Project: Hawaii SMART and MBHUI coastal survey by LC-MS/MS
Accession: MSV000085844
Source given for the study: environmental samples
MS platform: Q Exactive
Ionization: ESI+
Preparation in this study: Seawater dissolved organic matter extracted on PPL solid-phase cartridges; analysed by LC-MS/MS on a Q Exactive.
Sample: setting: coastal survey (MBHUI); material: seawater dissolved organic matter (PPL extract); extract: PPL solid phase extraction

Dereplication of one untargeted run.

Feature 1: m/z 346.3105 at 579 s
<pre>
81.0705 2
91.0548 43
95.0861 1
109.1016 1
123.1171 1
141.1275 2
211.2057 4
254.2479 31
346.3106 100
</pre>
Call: The ion is C23H40NO+. Class: Benzene and substituted derivatives.
Annotated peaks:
m/z 81.0705 C6H9+
m/z 91.0548 C7H7+
m/z 141.1275 C9H17O+
m/z 211.2057 C14H27O+
m/z 254.2479 C16H32NO+
m/z 346.3106 C23H40NO+ precursor

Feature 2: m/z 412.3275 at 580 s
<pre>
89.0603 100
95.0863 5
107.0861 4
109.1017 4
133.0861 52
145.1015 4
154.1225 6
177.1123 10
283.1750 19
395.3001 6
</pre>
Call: Ion C20H46NO7+, likely [M+NH4]+ of C20H42O7; structure open. Class: Organooxygen compounds.
Possible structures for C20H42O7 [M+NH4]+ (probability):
CCCCCCCCOCCOCCOCCOCCOCCOCCO (0.38)
CCCCC(CC)COCCOCCOCCOCCOCCOCCO (0.04)
something else (0.58)
Annotated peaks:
m/z 89.0603 C4H9O2+
m/z 95.0863 C7H11+
m/z 109.1017 C8H13+
m/z 133.0861 C6H13O3+
m/z 154.1225 C9H16NO+
m/z 177.1123 C8H17O4+
m/z 283.1750 C12H27O7+
m/z 395.3001 C20H43O7+

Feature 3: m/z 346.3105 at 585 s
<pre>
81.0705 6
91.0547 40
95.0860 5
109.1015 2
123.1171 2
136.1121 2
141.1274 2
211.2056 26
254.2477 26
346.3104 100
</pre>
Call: The ion is C23H40NO+. Class: Benzene and substituted derivatives.
Annotated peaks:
m/z 81.0705 C6H9+
m/z 91.0547 C7H7+
m/z 95.0860 C7H11+
m/z 109.1015 C8H13+
m/z 123.1171 C9H15+
m/z 136.1121 C9H14N+
m/z 141.1274 C9H17O+
m/z 211.2056 C14H27O+
m/z 254.2477 C16H32NO+
m/z 346.3104 C23H40NO+ precursor

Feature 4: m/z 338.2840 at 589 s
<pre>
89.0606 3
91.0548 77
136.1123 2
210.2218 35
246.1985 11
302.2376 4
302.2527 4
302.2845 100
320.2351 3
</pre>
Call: Precursor ion composition C24H36N+; no structure assigned.
Annotated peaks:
m/z 91.0548 C7H7+
m/z 210.2218 C14H28N+

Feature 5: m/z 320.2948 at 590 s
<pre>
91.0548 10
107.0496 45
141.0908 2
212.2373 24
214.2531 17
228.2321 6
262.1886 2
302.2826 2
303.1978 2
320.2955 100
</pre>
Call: The ion is C21H38NO+.
Annotated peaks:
m/z 91.0548 C7H7+
m/z 107.0496 C7H7O+
m/z 212.2373 C14H30N+
m/z 214.2531 C14H32N+
m/z 228.2321 C14H30NO+
m/z 320.2955 C21H38NO+ precursor

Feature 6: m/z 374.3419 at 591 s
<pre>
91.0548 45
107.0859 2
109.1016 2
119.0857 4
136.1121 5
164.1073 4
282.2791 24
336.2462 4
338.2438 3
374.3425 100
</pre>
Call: Ion C25H44NO+, likely [M+H]+ of C25H43NO; structure open.
Annotated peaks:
m/z 91.0548 C7H7+
m/z 107.0859 C8H11+
m/z 109.1016 C8H13+
m/z 119.0857 C9H11+
m/z 136.1121 C9H14N+
m/z 164.1073 C10H14NO+
m/z 282.2791 C18H36NO+
m/z 374.3425 C25H44NO+ precursor

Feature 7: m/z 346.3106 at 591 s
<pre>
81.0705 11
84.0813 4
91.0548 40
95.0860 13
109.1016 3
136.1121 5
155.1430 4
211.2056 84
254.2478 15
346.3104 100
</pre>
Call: The ion is C23H40NO+. Class: Benzene and substituted derivatives.
Annotated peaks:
m/z 81.0705 C6H9+
m/z 84.0813 C5H10N+
m/z 91.0548 C7H7+
m/z 95.0860 C7H11+
m/z 109.1016 C8H13+
m/z 136.1121 C9H14N+
m/z 155.1430 C10H19O+
m/z 211.2056 C14H27O+
m/z 254.2478 C16H32NO+
m/z 346.3104 C23H40NO+ precursor

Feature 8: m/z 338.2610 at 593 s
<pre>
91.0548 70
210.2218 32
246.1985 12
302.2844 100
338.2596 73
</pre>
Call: The ion is C21H37ClN+. Class: Benzene and substituted derivatives.
Annotated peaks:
m/z 91.0548 C7H7+
m/z 210.2218 C14H28N+
m/z 246.1985 C14H29ClN+
m/z 302.2844 C21H36N+
m/z 338.2596 C21H37ClN+ precursor

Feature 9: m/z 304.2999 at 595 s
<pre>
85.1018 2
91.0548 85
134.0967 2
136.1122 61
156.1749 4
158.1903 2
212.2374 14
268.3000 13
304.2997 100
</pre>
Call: The ion is C21H38N+. Class: Benzene and substituted derivatives.
Annotated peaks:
m/z 91.0548 C7H7+
m/z 136.1122 C9H14N+
m/z 156.1749 C10H22N+
m/z 212.2374 C14H30N+
m/z 304.2997 C21H38N+ precursor

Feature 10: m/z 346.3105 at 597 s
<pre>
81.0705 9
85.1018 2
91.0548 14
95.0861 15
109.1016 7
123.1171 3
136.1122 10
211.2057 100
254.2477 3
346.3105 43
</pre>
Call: The ion is C23H40NO+. Class: Benzene and substituted derivatives.
Annotated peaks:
m/z 81.0705 C6H9+
m/z 91.0548 C7H7+
m/z 95.0861 C7H11+
m/z 109.1016 C8H13+
m/z 136.1122 C9H14N+
m/z 211.2057 C14H27O+
m/z 346.3105 C23H40NO+ precursor

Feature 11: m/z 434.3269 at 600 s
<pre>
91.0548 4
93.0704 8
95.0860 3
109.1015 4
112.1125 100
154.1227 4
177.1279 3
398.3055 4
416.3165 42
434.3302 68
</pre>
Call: Unassigned.

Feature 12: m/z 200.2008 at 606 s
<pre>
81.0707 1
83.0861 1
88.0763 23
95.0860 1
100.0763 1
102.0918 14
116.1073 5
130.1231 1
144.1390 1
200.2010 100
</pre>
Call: Ion C12H26NO+, likely [M+H]+ of C12H25NO; structure open.
Possible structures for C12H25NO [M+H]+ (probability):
Dodecanamide, CCCCCCCCCCCC(N)=O (0.44)
N,N-Dimethyldecanamide, CCCCCCCCCC(=O)N(C)C (0.05)
something else (0.51)
Annotated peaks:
m/z 81.0707 C6H9+
m/z 83.0861 C6H11+
m/z 88.0763 C4H10NO+
m/z 95.0860 C7H11+
m/z 100.0763 C5H10NO+
m/z 102.0918 C5H12NO+
m/z 116.1073 C6H14NO+
m/z 130.1231 C7H16NO+
m/z 200.2010 C12H26NO+ precursor

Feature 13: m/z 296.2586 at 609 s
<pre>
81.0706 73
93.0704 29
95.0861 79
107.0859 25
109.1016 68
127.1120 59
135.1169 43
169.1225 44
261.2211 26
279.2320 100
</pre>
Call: The ion is C18H34NO2+. Class: Fatty Acyls.
Annotated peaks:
m/z 81.0706 C6H9+
m/z 93.0704 C7H9+
m/z 95.0861 C7H11+
m/z 107.0859 C8H11+
m/z 109.1016 C8H13+
m/z 127.1120 C8H15O+
m/z 135.1169 C10H15+
m/z 169.1225 C10H17O2+
m/z 261.2211 C18H29O+
m/z 279.2320 C18H31O2+

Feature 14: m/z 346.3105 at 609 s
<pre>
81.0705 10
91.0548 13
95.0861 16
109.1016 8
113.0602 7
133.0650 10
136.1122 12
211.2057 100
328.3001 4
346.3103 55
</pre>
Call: Ion C23H40NO+, likely [M]+ of C23H40NO; structure open. Class: Benzene and substituted derivatives.
Possible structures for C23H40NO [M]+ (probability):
CCCCCCCCCCC(=O)CCC[N+](C)(C)Cc1ccccc1 (in silico) (0.17)
something else (0.83)
Annotated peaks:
m/z 81.0705 C6H9+
m/z 91.0548 C7H7+
m/z 95.0861 C7H11+
m/z 109.1016 C8H13+
m/z 133.0650 C9H9O+
m/z 136.1122 C9H14N+
m/z 211.2057 C14H27O+
m/z 328.3001 C23H38N+
m/z 346.3103 C23H40NO+ precursor

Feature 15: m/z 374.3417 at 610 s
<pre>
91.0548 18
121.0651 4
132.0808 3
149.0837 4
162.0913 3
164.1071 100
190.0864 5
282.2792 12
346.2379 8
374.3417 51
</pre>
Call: Ion C25H44NO+, likely [M+H]+ of C25H43NO; structure open.
Annotated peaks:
m/z 91.0548 C7H7+
m/z 121.0651 C8H9O+
m/z 164.1071 C10H14NO+
m/z 282.2792 C18H36NO+
m/z 374.3417 C25H44NO+ precursor

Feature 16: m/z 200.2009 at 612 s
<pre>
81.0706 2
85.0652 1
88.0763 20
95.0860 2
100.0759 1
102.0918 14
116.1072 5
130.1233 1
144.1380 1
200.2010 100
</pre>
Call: Ion C12H26NO+, likely [M+H]+ of C12H25NO; structure open.
Possible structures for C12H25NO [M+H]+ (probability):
Dodecanamide, CCCCCCCCCCCC(N)=O (0.44)
N,N-Dimethyldecanamide, CCCCCCCCCC(=O)N(C)C (0.05)
something else (0.51)
Annotated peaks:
m/z 81.0706 C6H9+
m/z 85.0652 C5H9O+
m/z 88.0763 C4H10NO+
m/z 95.0860 C7H11+
m/z 100.0759 C5H10NO+
m/z 102.0918 C5H12NO+
m/z 116.1072 C6H14NO+
m/z 130.1233 C7H16NO+
m/z 200.2010 C12H26NO+ precursor

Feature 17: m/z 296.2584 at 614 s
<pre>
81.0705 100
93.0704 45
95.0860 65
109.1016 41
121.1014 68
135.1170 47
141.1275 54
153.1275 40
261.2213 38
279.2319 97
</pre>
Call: The ion is C18H34NO2+.
Annotated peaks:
m/z 81.0705 C6H9+
m/z 93.0704 C7H9+
m/z 95.0860 C7H11+
m/z 109.1016 C8H13+
m/z 121.1014 C9H13+
m/z 135.1170 C10H15+
m/z 141.1275 C9H17O+
m/z 153.1275 C10H17O+
m/z 261.2213 C18H29O+
m/z 279.2319 C18H31O2+

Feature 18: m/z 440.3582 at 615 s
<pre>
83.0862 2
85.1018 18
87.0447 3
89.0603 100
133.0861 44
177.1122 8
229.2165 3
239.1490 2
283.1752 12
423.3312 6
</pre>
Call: Ion C22H50NO7+, likely [M+NH4]+ of C22H46O7; structure open. Class: Organooxygen compounds.
Possible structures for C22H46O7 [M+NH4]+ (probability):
CCCCCCCCCCOCCOCCOCCOCCOCCOCCO (0.45)
CC(C)CCCCCCCOCCOCCOCCOCCOCCOCCO (0.06)
something else (0.49)
Annotated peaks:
m/z 85.1018 C6H13+
m/z 89.0603 C4H9O2+
m/z 133.0861 C6H13O3+
m/z 177.1122 C8H17O4+
m/z 283.1752 C12H27O7+

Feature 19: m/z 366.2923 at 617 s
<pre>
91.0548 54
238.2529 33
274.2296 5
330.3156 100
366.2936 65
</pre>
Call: Ion C23H41ClN+, likely [M+H]+ of C23H40ClN; structure open. Class: Benzene and substituted derivatives.
Annotated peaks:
m/z 91.0548 C7H7+
m/z 238.2529 C16H32N+
m/z 274.2296 C16H33ClN+
m/z 330.3156 C23H40N+
m/z 366.2936 C23H41ClN+ precursor

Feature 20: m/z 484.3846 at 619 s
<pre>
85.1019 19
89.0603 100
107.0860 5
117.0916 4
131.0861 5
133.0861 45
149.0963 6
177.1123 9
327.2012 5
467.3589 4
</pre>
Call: Ion C24H54NO8+, likely [M+NH4]+ of C24H50O8; structure open. Class: Organooxygen compounds.
Possible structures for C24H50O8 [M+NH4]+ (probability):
CCCCCCCCCCOCCOCCOCCOCCOCCOCCOCCO (0.50)
something else (0.50)
Annotated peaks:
m/z 85.1019 C6H13+
m/z 89.0603 C4H9O2+
m/z 107.0860 C8H11+
m/z 117.0916 C6H13O2+
m/z 131.0861 C10H11+
m/z 133.0861 C6H13O3+
m/z 149.0963 C10H13O+
m/z 177.1123 C8H17O4+
m/z 327.2012 C14H31O8+

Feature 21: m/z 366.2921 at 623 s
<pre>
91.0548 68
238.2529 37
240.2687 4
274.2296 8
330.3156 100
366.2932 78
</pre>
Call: Ion C23H41ClN+, likely [M+H]+ of C23H40ClN; structure open. Class: Benzene and substituted derivatives.
Annotated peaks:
m/z 91.0548 C7H7+
m/z 238.2529 C16H32N+
m/z 240.2687 C16H34N+
m/z 274.2296 C16H33ClN+
m/z 330.3156 C23H40N+
m/z 366.2932 C23H41ClN+ precursor

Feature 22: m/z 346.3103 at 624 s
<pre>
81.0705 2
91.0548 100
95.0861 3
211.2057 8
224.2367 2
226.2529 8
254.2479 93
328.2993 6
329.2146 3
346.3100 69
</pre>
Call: Ion C23H40NO+, likely [M]+ of C23H40NO; structure open. Class: Benzene and substituted derivatives.
Possible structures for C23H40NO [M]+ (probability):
CC(=O)CCCCCCCCCCCC[N+](C)(C)Cc1ccccc1 (0.06)
CCCCCCCCCCCC(=O)CC[N+](C)(C)Cc1ccccc1 (in silico) (0.04)
CCCCCCCCC(=O)CCCCC[N+](C)(C)Cc1ccccc1 (in silico) (0.03)
something else (0.87)
Annotated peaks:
m/z 91.0548 C7H7+
m/z 211.2057 C14H27O+
m/z 226.2529 C15H32N+
m/z 254.2479 C16H32NO+
m/z 346.3100 C23H40NO+ precursor

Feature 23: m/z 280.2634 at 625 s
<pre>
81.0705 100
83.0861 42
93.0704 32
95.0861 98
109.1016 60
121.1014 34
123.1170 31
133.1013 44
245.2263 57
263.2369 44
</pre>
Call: The ion is C18H34NO+. Class: Fatty Acyls.
Annotated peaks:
m/z 81.0705 C6H9+
m/z 83.0861 C6H11+
m/z 93.0704 C7H9+
m/z 95.0861 C7H11+
m/z 109.1016 C8H13+
m/z 121.1014 C9H13+
m/z 123.1170 C9H15+
m/z 133.1013 C10H13+
m/z 245.2263 C18H29+
m/z 263.2369 C18H31O+

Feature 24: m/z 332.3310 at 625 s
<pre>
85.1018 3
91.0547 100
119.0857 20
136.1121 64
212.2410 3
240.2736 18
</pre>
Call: The ion is C23H42N+. Class: Benzene and substituted derivatives.
Annotated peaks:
m/z 91.0547 C7H7+
m/z 119.0857 C9H11+
m/z 136.1121 C9H14N+

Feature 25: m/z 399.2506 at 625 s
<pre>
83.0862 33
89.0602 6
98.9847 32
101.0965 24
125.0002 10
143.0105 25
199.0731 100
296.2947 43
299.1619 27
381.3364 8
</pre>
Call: Tri(butoxyethyl)phosphate, CCCCOCCOP(=O)(OCCOCCCC)OCCOCCCC; C18H39O7P, [M+H]+. No standard was run. Class: Organic phosphoric acids and derivatives.
Possible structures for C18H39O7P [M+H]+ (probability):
Tri(butoxyethyl)phosphate, CCCCOCCOP(=O)(OCCOCCCC)OCCOCCCC (0.91)
something else (0.09)
Annotated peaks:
m/z 83.0862 C6H11+
m/z 89.0602 C4H9O2+
m/z 98.9847 H4O4P+
m/z 101.0965 C6H13O+ (*CCOCCCC)
m/z 125.0002 C2H6O4P+
m/z 143.0105 C2H8O5P+
m/z 199.0731 C6H16O5P+
m/z 299.1619 C12H28O6P+ (*OP(=O)(OCCOCCCC)OCCOCCCC)

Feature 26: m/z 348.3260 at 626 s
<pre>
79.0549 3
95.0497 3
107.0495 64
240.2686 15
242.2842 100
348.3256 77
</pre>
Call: The ion is C23H42NO+.
Annotated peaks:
m/z 107.0495 C7H7O+
m/z 240.2686 C16H34N+
m/z 242.2842 C16H36N+
m/z 348.3256 C23H42NO+ precursor

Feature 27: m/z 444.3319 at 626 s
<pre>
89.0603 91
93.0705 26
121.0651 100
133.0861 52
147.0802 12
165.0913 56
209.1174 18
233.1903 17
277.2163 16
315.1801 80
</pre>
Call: The ion is C24H46NO6+. Class: Benzene and substituted derivatives.
Annotated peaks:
m/z 93.0705 C7H9+
m/z 121.0651 C8H9O+
m/z 147.0802 C10H11O+
m/z 165.0913 C10H13O2+
m/z 209.1174 C12H17O3+
m/z 233.1903 C16H25O+
m/z 315.1801 C16H27O6+

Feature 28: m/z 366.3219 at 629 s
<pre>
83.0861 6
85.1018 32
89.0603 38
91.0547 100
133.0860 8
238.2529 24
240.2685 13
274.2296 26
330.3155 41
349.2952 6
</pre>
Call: The ion is C19H44NO5+. Class: Organooxygen compounds.
Annotated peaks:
m/z 83.0861 C6H11+
m/z 85.1018 C6H13+
m/z 91.0547 C7H7+
m/z 238.2529 C16H32N+
m/z 240.2685 C16H34N+
m/z 349.2952 C19H41O5+

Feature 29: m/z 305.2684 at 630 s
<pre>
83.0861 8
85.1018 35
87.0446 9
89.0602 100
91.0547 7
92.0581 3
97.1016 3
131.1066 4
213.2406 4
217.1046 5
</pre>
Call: Ion C17H37O4+, likely [M+H]+ of C17H36O4; structure open. Class: Organooxygen compounds.
Possible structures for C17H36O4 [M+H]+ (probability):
CCCCCCCCCCOCCOCCOCC(C)O (in silico) (0.17)
CCCCCCCCCCOCCOCCOCCCO (in silico) (0.03)
something else (0.80)
Annotated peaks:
m/z 83.0861 C6H11+
m/z 85.1018 C6H13+
m/z 87.0446 C4H7O2+
m/z 91.0547 C7H7+
m/z 131.1066 C7H15O2+

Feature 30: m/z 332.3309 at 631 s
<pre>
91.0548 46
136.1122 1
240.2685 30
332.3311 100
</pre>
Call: [M]+ of C23H42N: Benzyl-dimethyl-tetradecylammonium, CCCCCCCCCCCCCC[N+](C)(C)Cc1ccccc1, or an isomer much like it. Class: Benzene and substituted derivatives.
Possible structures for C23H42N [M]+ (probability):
Benzyl-dimethyl-tetradecylammonium, CCCCCCCCCCCCCC[N+](C)(C)Cc1ccccc1 (0.99)
something else (0.01)
Annotated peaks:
m/z 91.0548 C7H7+
m/z 240.2685 C16H34N+
m/z 332.3311 C23H42N+ precursor

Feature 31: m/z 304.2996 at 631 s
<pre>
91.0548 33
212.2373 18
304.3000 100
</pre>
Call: [M]+ of C21H38N: Benzododecinium, CCCCCCCCCCCC[N+](C)(C)Cc1ccccc1, or an isomer much like it. Class: Benzene and substituted derivatives.
Possible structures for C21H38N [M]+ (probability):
Benzododecinium, CCCCCCCCCCCC[N+](C)(C)Cc1ccccc1 (0.97)
something else (0.03)
Annotated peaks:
m/z 91.0548 C7H7+
m/z 212.2373 C14H30N+
m/z 304.3000 C21H38N+ precursor

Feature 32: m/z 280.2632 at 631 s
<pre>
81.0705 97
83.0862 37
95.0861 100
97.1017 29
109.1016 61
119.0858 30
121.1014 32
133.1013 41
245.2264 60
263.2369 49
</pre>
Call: The ion is C18H34NO+.
Annotated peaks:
m/z 81.0705 C6H9+
m/z 83.0862 C6H11+
m/z 95.0861 C7H11+
m/z 97.1017 C7H13+
m/z 109.1016 C8H13+
m/z 119.0858 C9H11+
m/z 121.1014 C9H13+
m/z 133.1013 C10H13+
m/z 245.2264 C18H29+
m/z 263.2369 C18H31O+

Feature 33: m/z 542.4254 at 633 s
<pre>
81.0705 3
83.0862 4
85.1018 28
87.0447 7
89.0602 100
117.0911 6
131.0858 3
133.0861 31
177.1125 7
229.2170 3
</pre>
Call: Ion C27H60NO9+, likely [M+NH4]+ of C27H56O9; structure open. Class: Organooxygen compounds.
Annotated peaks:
m/z 83.0862 C6H11+
m/z 85.1018 C6H13+
m/z 87.0447 C4H7O2+
m/z 89.0602 C4H9O2+
m/z 117.0911 C6H13O2+
m/z 133.0861 C6H13O3+
m/z 177.1125 C8H17O4+

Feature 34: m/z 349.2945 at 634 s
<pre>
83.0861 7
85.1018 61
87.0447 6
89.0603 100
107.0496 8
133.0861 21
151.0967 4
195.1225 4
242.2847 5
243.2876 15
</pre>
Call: The ion is C19H41O5+. Class: Organooxygen compounds.
Annotated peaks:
m/z 83.0861 C6H11+
m/z 85.1018 C6H13+
m/z 87.0447 C4H7O2+
m/z 107.0496 C7H7O+
m/z 195.1225 C8H19O5+

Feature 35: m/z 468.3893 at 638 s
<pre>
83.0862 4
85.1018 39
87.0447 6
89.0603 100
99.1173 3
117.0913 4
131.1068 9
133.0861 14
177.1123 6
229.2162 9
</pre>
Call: Ion C24H54NO7+, likely [M+NH4]+ of C24H50O7; structure open. Class: Organooxygen compounds.
Annotated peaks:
m/z 83.0862 C6H11+
m/z 85.1018 C6H13+
m/z 87.0447 C4H7O2+
m/z 131.1068 C7H15O2+
m/z 229.2162 C14H29O2+

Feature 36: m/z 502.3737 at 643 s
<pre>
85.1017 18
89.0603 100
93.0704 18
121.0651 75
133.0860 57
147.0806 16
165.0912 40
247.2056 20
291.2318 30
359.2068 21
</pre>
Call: The ion is C27H52NO7+. Class: Benzene and substituted derivatives.
Annotated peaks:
m/z 85.1017 C6H13+
m/z 93.0704 C7H9+
m/z 121.0651 C8H9O+
m/z 147.0806 C10H11O+
m/z 165.0912 C10H13O2+
m/z 247.2056 C17H27O+
m/z 359.2068 C18H31O7+

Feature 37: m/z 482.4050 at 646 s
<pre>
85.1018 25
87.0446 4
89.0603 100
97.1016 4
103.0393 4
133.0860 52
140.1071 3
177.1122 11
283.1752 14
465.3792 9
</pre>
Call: Ion C25H56NO7+, likely [M+NH4]+ of C25H52O7; structure open. Class: Organooxygen compounds.
Possible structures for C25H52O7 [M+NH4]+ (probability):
CCCCCCCCCCCCCOCCOCCOCCOCCOCCOCCO (0.30)
CC(C)CCCCCCCCCCOCCOCCOCCOCCOCCOCCO (0.09)
something else (0.61)
Annotated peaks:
m/z 85.1018 C6H13+
m/z 87.0446 C4H7O2+
m/z 103.0393 C4H7O3+
m/z 283.1752 C12H27O7+
m/z 465.3792 C25H53O7+

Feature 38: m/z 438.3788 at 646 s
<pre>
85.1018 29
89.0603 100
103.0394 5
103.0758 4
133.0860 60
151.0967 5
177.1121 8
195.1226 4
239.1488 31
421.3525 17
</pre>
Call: Ion C23H52NO6+, likely [M+NH4]+ of C23H48O6; structure open. Class: Organooxygen compounds.
Possible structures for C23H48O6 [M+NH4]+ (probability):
2-[2-[2-[2-(2-tridecoxyethoxy)ethoxy]ethoxy]ethoxy]ethanol, CCCCCCCCCCCCCOCCOCCOCCOCCOCCO (0.30)
something else (0.70)
Annotated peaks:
m/z 85.1018 C6H13+
m/z 103.0394 C4H7O3+
m/z 151.0967 C6H15O4+
m/z 239.1488 C10H23O6+
m/z 421.3525 C23H49O6+
